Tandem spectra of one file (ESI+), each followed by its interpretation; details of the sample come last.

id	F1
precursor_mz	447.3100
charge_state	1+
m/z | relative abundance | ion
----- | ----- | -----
411.2882 | 1000 | C27H39O3+
109.1006 | 812 | C8H13+
383.2931 | 767 | C26H39O2+
313.2125 | 639 | 
123.1165 | 511 | C9H15+
393.2778 | 485 | C27H37O2+
375.2716 | 434 | 
429.3036 | 392 | 
107.0865 | 380 | 
97.1007 | 364 | C7H13+
365.2795 | 331 | 
95.0842 | 318 | 
157.1024 | 273 | 
81.0702 | 253 | C6H9+
325.2508 | 250 | 
67.0534 | 249 | C5H7+
295.2029 | 237 | 
285.1843 | 232 | C19H25O2+
//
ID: The ion is C27H43O5+. Confidence 1.00.
Chance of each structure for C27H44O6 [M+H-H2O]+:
- Ecdysone, CC(C(O)CCC(C)(C)O)C1CCC2(O)C3=CC(=O)C4CC(O)C(O)CC4(C)C3CCC12C (0.07)
- CC(C)(O)CCC(O)C(C)(O)C1CCC2C3=CC(=O)C4CC(O)C(O)CC4(C)C3CCC21C (0.05)
- none of these (0.88)

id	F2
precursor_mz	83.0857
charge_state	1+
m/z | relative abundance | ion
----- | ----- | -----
55.0545 | 1000 | C4H7+
41.0393 | 871 | C3H5+
83.0873 | 128 | 
53.9390 | 122 | 
54.9473 | 104 | 
53.0389 | 95 | C4H5+
//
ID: The ion is C6H11+. Confidence 0.94.

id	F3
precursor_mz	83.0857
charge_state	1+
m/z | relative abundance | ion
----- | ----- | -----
55.0537 | 1000 | C4H7+
41.0388 | 607 | C3H5+
53.0367 | 244 | 
65.0375 | 210 | 
54.9466 | 138 | 
40.9708 | 119 | 
42.0351 | 117 | 
53.9385 | 84 | 
41.0688 | 30 | 
//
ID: The ion is C6H11+. Confidence 0.94.

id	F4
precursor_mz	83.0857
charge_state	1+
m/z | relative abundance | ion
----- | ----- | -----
41.0382 | 1000 | C3H5+
55.0545 | 943 | C4H7+
53.9392 | 370 | 
42.0352 | 253 | 
54.9470 | 198 | 
67.0514 | 173 | 
56.0493 | 134 | 
//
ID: The ion is C6H11+. Confidence 0.94.

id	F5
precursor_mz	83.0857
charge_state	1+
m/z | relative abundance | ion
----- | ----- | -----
55.0549 | 1000 | C4H7+
53.0387 | 233 | C4H5+
41.0391 | 205 | C3H5+
42.0332 | 82 | 
53.9398 | 81 | 
67.0524 | 55 | 
54.9463 | 48 | 
66.0298 | 23 | 
//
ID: The ion is C6H11+. Confidence 0.94.

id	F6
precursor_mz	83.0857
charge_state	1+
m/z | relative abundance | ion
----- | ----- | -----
55.0546 | 1000 | C4H7+
41.0396 | 636 | 
42.0339 | 237 | 
43.0541 | 196 | C3H7+
53.9400 | 158 | 
54.9446 | 32 | 
//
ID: The ion is C6H11+. Confidence 0.94.

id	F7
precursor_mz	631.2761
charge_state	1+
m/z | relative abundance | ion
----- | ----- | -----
599.2489 | 1000 | C33H35N4O7+
581.2349 | 779 | 
476.1761 | 481 | 
299.1376 | 375 | C17H19N2O3+
494.2273 | 356 | C27H32N3O6+
462.2008 | 319 | C26H28N3O5+
478.1920 | 284 | 
287.1353 | 271 | C11H19N4O5+
480.2122 | 178 | C26H30N3O6+
295.0986 | 177 | C21H13NO+•
613.2615 | 138 | 
344.1719 | 127 | C19H24N2O4+•
455.3100 | 107 | 
300.1400 | 100 | 
313.1514 | 98 | 
600.2398 | 98 | 
479.1977 | 92 | 
361.2644 | 92 | C25H33N2+
//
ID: Ion C34H39N4O8+, likely [M+H]+ of C34H38N4O8; structure open. Likely class: Tetrapyrroles and derivatives. Confidence 0.91.

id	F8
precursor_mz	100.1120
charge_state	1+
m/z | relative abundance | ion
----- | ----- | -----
55.0549 | 1000 | C4H7+
71.9299 | 918 | 
58.0291 | 412 | 
44.0501 | 402 | C2H6N+
72.0810 | 280 | C4H10N+
72.9366 | 262 | 
71.9504 | 150 | 
100.1113 | 135 | C6H14N+ precursor
83.0878 | 115 | 
41.0390 | 114 | C3H5+
53.0394 | 109 | C4H5+
55.9356 | 92 | 
42.0347 | 64 | C2H4N+
43.0544 | 44 | C3H7+
54.9373 | 25 | 
70.0605 | 20 | 
//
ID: Ion C6H14N+, likely [M+H]+ of C6H13N; structure open. Confidence 0.96.
Chance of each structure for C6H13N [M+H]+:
- CC1CCCCN1 (0.23)
- 4-Methylpiperidine, CC1CCNCC1 (0.06)
- Hexamethyleneimine, C1CCCNCC1 (0.05)
- Cyclohexylamine, NC1CCCCC1 (0.05)
- none of these (0.61)

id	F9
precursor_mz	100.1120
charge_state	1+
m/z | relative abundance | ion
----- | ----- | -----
55.0548 | 1000 | C4H7+
44.0502 | 873 | C2H6N+
71.9295 | 773 | 
58.0285 | 238 | 
72.9374 | 232 | 
55.9343 | 198 | 
72.0807 | 173 | C4H10N+
41.0390 | 135 | C3H5+
100.1113 | 107 | C6H14N+ precursor
57.0579 | 65 | 
82.0647 | 63 | 
45.0331 | 57 | 
71.9498 | 54 | 
83.0838 | 54 | 
56.9422 | 44 | 
98.0609 | 42 | 
80.0568 | 42 | 
70.0638 | 34 | 
//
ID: Ion C6H14N+, likely [M+H]+ of C6H13N; structure open. Confidence 0.96.
Chance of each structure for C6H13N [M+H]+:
- CC1CCCCN1 (0.23)
- 4-Methylpiperidine, CC1CCNCC1 (0.06)
- Hexamethyleneimine, C1CCCNCC1 (0.05)
- Cyclohexylamine, NC1CCCCC1 (0.05)
- none of these (0.61)

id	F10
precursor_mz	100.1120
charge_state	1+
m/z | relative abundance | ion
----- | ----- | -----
44.0504 | 1000 | C2H6N+
71.9294 | 690 | 
55.0548 | 503 | C4H7+
72.0805 | 438 | C4H10N+
58.0293 | 381 | 
72.9365 | 232 | 
41.0396 | 142 | 
55.9340 | 87 | 
56.0496 | 61 | C3H6N+
43.0554 | 59 | 
67.0424 | 53 | 
83.0847 | 51 | C6H11+
100.1118 | 41 | C6H14N+ precursor
59.0075 | 36 | 
//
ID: Ion C6H14N+, likely [M+H]+ of C6H13N; structure open. Confidence 0.96.
Chance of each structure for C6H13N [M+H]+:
- CC1CCCCN1 (0.23)
- 4-Methylpiperidine, CC1CCNCC1 (0.06)
- Hexamethyleneimine, C1CCCNCC1 (0.05)
- Cyclohexylamine, NC1CCCCC1 (0.05)
- none of these (0.61)

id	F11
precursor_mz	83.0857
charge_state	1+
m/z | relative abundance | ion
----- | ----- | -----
55.0547 | 1000 | C4H7+
41.0387 | 188 | C3H5+
53.0392 | 127 | C4H5+
43.0545 | 105 | C3H7+
53.9391 | 97 | 
56.9415 | 50 | 
83.0842 | 49 | 
40.9691 | 29 | 
//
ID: The ion is C6H11+. Confidence 0.94.

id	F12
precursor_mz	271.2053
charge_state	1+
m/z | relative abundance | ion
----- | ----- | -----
253.1954 | 1000 | C19H25+
147.1159 | 858 | C11H15+
121.0995 | 544 | 
95.0851 | 542 | C7H11+
197.1313 | 497 | C15H17+
159.1150 | 448 | 
175.1085 | 416 | 
105.0693 | 391 | C8H9+
162.8781 | 388 | 
157.1003 | 365 | C12H13+
109.1003 | 347 | C8H13+
271.2037 | 338 | C19H27O+ precursor
81.0695 | 336 | C6H9+
145.1024 | 333 | 
97.1017 | 323 | C7H13+
211.1485 | 259 | C16H19+
171.1143 | 241 | 
133.1012 | 240 | C10H13+
//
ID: The ion is C19H27O+. Likely class: Steroids and steroid derivatives. Confidence 1.00.

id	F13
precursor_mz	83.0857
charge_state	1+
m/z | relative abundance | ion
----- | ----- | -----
55.0544 | 1000 | C4H7+
41.0393 | 580 | C3H5+
53.0380 | 416 | C4H5+
53.9386 | 179 | 
83.0842 | 50 | 
//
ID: The ion is C6H11+. Confidence 0.94.

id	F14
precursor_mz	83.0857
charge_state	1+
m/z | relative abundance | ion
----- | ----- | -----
55.0545 | 1000 | C4H7+
41.0385 | 253 | C3H5+
54.9864 | 122 | 
56.0505 | 120 | 
68.9512 | 100 | 
42.0335 | 84 | 
51.0219 | 25 | 
55.0825 | 25 | 
//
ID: The ion is C6H11+. Confidence 0.94.

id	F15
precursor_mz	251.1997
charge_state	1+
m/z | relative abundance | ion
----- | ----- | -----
67.0541 | 1000 | C5H7+
93.0696 | 512 | C7H9+
121.1006 | 457 | C9H13+
95.0868 | 426 | 
81.0702 | 424 | C6H9+
79.0538 | 393 | C6H7+
109.1017 | 369 | C8H13+
69.0713 | 274 | 
56.0226 | 234 | 
110.1052 | 200 | 
43.0539 | 185 | C3H7+
91.0522 | 183 | 
43.0183 | 178 | C2H3O+
97.1012 | 169 | C7H13+
216.1830 | 151 | 
205.1297 | 116 | 
84.9575 | 81 | 
98.9823 | 66 | 
//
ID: The ion is C16H27O2+. Likely class: Fatty Acyls. Confidence 1.00.

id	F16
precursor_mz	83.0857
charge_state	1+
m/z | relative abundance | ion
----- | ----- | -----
55.0546 | 1000 | C4H7+
41.0389 | 481 | C3H5+
42.0350 | 157 | 
51.0098 | 142 | 
53.9386 | 129 | 
53.0368 | 107 | 
54.9463 | 102 | 
55.0814 | 38 | 
40.0216 | 32 | 
43.0535 | 29 | 
54.0310 | 27 | 
61.9855 | 25 | 
//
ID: The ion is C6H11+. Confidence 0.94.

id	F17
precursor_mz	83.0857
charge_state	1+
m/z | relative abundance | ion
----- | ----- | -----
55.0546 | 1000 | C4H7+
41.0388 | 359 | C3H5+
53.9397 | 229 | 
53.0385 | 104 | C4H5+
55.9446 | 79 | 
54.9473 | 77 | 
//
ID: The ion is C6H11+. Confidence 0.94.

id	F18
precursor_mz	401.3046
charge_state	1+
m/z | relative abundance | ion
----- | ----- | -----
383.2930 | 1000 | C26H39O2+
85.0292 | 456 | C4H5O2+
401.3004 | 422 | C26H41O3+ precursor
81.0694 | 356 | C6H9+
93.0707 | 249 | C7H9+
120.9668 | 231 | 
304.2592 | 169 | 
189.1621 | 156 | 
95.0856 | 151 | C7H11+
253.1904 | 147 | 
357.2757 | 142 | 
264.2607 | 140 | 
365.2859 | 133 | 
231.1730 | 124 | 
121.0972 | 123 | 
275.1984 | 113 | 
83.0854 | 109 | C6H11+
151.1096 | 107 | 
//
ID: The ion is C26H41O3+. Confidence 0.96.
Chance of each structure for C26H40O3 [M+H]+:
- 3-hydroxy-24,25,26,27-tetranortirucall-7-ene-23(21)-lactone, CC1(C)C(O)CCC2(C)C3CCC4(C)C(C5COC(=O)C5)CCC4(C)C3=CCC12 (0.15)
- CC(CC(=O)O)C1(C)CC=C2C3=CCC4C(C)(C)C(O)CCC4(C)C3CCC21C (0.04)
- none of these (0.81)

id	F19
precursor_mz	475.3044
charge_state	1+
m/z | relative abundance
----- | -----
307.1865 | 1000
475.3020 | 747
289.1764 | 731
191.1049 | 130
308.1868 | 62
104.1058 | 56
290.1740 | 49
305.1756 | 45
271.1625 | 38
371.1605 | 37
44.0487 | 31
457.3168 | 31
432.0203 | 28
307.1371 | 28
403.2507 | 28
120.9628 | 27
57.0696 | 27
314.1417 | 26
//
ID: No annotation.

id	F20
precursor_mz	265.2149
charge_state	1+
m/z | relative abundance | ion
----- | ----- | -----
95.0849 | 1000 | C7H11+
109.1011 | 857 | C8H13+
67.0545 | 616 | C5H7+
107.0852 | 387 | C8H11+
81.0695 | 384 | C6H9+
69.0706 | 282 | C5H9+
123.1159 | 238 | C9H15+
149.0948 | 194 | 
98.9728 | 185 | 
135.1163 | 174 | C10H15+
83.0850 | 150 | C6H11+
117.0710 | 146 | 
55.0541 | 135 | C4H7+
82.0647 | 122 | 
79.0543 | 119 | C6H7+
85.0623 | 118 | 
133.0831 | 111 | 
83.0500 | 111 | 
//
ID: The ion is C17H29O2+. Likely class: Fatty Acyls. Confidence 1.00.

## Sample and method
Organism: Homo sapiens
Acquired on: 6545 Q-TOF LC/MS
Project: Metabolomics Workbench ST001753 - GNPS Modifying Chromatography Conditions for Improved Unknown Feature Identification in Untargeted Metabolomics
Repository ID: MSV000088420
